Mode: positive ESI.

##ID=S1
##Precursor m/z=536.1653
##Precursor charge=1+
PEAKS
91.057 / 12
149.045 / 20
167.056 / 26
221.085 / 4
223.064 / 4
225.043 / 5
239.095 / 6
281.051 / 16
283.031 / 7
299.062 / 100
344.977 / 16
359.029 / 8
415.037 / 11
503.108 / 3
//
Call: Not annotated. Retention time: 758 s.

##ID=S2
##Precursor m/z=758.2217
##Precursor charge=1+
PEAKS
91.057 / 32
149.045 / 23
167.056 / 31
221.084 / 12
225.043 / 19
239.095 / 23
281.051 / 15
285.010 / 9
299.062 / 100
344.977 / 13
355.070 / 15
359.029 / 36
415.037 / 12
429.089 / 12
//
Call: Unassigned. Retention time: 759 s.

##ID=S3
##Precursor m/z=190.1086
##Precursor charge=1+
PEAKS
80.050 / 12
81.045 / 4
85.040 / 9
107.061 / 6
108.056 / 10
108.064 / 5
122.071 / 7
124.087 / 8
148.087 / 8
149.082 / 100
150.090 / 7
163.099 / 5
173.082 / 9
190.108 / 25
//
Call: Composition C9H12N5+; not identified further. (p = 0.99). Retention time: 760 s.

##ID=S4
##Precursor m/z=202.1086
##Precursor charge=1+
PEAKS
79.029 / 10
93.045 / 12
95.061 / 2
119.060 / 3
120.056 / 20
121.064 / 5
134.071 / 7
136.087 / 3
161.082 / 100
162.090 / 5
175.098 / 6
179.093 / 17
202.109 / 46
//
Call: Composition C10H12N5+; not identified further. (p = 0.99). Retention time: 763 s.

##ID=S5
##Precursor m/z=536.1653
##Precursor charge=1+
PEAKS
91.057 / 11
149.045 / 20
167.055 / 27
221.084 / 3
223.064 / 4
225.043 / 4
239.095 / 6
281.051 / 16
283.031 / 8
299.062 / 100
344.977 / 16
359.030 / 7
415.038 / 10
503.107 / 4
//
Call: Unknown. Retention time: 763 s.

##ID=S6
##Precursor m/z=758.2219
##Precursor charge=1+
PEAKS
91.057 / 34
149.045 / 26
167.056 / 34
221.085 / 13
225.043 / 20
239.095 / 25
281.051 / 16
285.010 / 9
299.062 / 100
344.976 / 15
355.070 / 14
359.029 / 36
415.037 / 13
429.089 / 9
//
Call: Unknown. Retention time: 765 s.

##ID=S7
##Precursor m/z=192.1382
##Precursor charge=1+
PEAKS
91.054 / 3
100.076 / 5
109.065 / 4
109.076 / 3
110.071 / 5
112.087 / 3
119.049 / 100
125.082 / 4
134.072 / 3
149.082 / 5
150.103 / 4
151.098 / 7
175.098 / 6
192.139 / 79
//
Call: Composition C12H18NO+; not identified further. Class: Benzene and substituted derivatives. (p = 1.00). Retention time: 767 s.

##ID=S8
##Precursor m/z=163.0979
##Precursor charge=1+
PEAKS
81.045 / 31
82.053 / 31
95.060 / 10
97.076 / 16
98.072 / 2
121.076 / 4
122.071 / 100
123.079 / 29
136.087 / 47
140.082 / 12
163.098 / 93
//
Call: Composition C8H11N4+; not identified further. (p = 1.00). Retention time: 768 s.

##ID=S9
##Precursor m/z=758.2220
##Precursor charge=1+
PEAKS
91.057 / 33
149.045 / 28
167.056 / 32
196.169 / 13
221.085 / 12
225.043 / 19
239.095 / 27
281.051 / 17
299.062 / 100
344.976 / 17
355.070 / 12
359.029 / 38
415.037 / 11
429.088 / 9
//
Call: Unknown. Retention time: 770 s.

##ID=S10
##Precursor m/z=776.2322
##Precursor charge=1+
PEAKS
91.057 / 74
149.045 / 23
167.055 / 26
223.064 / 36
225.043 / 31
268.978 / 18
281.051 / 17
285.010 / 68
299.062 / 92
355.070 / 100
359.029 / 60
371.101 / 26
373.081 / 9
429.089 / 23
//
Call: Unassigned. Retention time: 772 s.

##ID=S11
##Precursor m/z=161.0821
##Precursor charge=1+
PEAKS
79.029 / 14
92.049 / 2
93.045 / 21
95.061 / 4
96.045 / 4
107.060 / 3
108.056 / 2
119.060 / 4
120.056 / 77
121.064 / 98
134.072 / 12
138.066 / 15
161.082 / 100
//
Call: Composition C8H9N4+; not identified further. (p = 1.00). Retention time: 772 s.

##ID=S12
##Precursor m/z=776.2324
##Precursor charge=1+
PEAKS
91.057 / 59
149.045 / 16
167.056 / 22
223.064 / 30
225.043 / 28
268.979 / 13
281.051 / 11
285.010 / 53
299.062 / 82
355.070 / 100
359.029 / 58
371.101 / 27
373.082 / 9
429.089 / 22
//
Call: No confident match or formula. Retention time: 778 s.

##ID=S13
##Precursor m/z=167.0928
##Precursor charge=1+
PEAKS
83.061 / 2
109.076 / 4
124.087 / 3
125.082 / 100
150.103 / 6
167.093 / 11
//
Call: Likely formula C7H10N4O ([M+H]+, ion C7H11N4O+). Class: Organonitrogen compounds. (p = 0.95). Retention time: 778 s.
Chance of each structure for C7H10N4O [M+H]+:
- 6% CC(=O)Nc1nc(C)nc(C)n1 (in silico)
- 5% CC(=O)Nc1nnc(C)c(C)n1 (in silico)
- 4% N-[6-(methylamino)pyrimidin-4-yl]acetamide, CNc1cc(NC(C)=O)ncn1
- 85% something else

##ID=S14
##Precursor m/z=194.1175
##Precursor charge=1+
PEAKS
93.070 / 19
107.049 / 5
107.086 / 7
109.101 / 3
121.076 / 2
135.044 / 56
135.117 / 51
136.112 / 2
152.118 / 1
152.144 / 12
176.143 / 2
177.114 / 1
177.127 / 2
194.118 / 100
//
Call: Composition C11H16NO2+; not identified further. (p = 0.98). Retention time: 784 s.

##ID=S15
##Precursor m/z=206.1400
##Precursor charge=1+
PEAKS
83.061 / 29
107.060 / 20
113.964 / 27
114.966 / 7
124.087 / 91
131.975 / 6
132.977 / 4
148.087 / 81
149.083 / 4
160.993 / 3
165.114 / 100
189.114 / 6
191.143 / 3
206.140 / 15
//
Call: Composition C10H16N5+; not identified further. (p = 1.00). Retention time: 785 s.

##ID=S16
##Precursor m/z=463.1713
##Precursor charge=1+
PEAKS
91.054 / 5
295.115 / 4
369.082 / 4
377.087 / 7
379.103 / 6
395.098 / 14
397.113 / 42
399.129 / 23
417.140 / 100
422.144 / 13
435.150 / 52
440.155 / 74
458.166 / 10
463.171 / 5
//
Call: Unknown. Retention time: 786 s.

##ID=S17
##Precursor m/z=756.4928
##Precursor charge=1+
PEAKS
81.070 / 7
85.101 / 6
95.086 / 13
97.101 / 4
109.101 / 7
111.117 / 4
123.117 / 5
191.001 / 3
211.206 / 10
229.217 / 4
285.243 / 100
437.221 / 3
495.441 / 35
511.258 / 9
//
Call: Head-group and chain ions give sulfoquinovosyldiacylglycerol: SQDG 14:0_14:0, C37H70O12S, [M+NH4]+. Retention time: 787 s.

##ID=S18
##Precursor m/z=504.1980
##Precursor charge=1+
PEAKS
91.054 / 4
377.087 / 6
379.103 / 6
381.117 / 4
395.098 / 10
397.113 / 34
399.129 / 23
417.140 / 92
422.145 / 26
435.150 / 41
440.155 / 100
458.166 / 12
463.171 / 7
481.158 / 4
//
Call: No annotation. Retention time: 788 s.

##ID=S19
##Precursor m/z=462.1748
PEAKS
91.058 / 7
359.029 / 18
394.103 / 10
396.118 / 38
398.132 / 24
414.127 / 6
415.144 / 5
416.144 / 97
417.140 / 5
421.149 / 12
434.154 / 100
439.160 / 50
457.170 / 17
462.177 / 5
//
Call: Unassigned. Retention time: 788 s.

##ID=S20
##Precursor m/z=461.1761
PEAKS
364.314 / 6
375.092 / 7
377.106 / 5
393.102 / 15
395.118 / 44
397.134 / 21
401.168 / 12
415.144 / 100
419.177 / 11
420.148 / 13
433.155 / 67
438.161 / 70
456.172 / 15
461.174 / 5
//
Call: No confident match or formula. Retention time: 789 s.

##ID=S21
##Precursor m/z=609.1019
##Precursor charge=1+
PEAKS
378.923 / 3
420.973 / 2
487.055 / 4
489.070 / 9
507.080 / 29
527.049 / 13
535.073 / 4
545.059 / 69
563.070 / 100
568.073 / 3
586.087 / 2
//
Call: No annotation. Retention time: 790 s.

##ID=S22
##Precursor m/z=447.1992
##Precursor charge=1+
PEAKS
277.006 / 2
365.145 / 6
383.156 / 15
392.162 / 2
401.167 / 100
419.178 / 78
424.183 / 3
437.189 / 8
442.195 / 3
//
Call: Unassigned. Retention time: 790 s.

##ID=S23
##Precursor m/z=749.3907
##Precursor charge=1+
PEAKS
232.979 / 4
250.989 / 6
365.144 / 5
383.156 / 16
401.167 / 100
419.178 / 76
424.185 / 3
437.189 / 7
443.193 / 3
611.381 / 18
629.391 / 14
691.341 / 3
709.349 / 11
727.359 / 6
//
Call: No annotation. Retention time: 790 s.

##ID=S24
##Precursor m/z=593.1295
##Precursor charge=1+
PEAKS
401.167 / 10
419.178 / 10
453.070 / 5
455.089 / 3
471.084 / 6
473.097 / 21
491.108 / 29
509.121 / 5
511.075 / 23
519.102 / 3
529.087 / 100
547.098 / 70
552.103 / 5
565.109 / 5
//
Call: Not annotated. Retention time: 791 s.

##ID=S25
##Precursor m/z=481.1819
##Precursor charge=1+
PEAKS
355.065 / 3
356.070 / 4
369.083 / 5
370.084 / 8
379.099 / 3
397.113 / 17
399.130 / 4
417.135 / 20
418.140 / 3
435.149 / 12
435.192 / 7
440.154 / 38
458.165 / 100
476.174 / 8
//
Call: No annotation. Retention time: 791 s.

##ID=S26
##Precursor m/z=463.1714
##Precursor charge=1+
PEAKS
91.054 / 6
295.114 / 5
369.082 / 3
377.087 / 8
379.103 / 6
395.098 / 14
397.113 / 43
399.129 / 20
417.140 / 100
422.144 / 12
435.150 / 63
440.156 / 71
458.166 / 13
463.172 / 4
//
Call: Unassigned. Retention time: 792 s.

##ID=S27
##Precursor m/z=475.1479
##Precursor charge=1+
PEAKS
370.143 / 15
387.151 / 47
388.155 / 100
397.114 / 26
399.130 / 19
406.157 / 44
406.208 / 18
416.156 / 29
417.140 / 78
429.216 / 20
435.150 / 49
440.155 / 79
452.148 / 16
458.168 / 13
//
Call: Unknown. Retention time: 792 s.

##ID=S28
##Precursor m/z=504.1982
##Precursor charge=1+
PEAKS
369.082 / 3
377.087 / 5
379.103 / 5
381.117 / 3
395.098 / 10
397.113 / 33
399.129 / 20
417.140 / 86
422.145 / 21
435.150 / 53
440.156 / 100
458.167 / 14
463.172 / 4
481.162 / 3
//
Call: Not annotated. Retention time: 794 s.

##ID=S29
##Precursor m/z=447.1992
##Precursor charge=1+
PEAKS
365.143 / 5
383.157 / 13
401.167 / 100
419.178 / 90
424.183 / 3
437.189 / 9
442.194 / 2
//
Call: No confident match or formula. Retention time: 795 s.

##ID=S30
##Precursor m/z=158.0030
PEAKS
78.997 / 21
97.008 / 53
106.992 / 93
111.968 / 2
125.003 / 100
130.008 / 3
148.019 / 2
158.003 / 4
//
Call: No confident match or formula. Retention time: 796 s.

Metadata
Source given for the study: environmental samples
Acquired on: Q Exactive
Study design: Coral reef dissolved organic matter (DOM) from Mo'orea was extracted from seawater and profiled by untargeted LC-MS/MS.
Method: Q Exactive LC-MS/MS, PPL extract
Setting: coral reef, Mo'orea
Material: seawater DOM (PPL extract)
Project: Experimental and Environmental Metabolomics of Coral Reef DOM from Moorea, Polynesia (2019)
